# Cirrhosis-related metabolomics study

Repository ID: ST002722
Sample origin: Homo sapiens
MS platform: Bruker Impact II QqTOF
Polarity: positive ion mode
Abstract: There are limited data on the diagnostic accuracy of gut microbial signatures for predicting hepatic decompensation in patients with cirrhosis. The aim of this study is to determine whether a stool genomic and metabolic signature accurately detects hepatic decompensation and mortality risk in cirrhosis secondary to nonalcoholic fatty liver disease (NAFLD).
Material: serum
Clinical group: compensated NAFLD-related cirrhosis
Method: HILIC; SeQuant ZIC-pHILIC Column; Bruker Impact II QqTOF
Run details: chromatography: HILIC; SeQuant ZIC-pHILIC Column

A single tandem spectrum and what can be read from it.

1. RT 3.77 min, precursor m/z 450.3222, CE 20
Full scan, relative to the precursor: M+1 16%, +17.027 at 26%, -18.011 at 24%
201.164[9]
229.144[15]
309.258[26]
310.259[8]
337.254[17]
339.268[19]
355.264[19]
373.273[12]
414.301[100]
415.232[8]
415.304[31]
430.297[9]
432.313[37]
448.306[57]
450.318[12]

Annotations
1 (450.3222): Ion formula C26H44NO5+; adduct and structure open. Class: Steroids and steroid derivatives.
Assigned peaks: 450.318 precursor | 432.313 C26H42NO4+ loss of H2O | 414.301 C26H40NO3+ loss of 2 H2O | 373.273 C24H37O3+ loss of C2H7NO2 | 355.264 C24H35O2+ loss of C2H9NO3 | 339.268 C24H35O+ | 337.254 C24H33O+ | 309.258 C23H33+ | 229.144 C12H21O4+ | 201.164 C15H21+
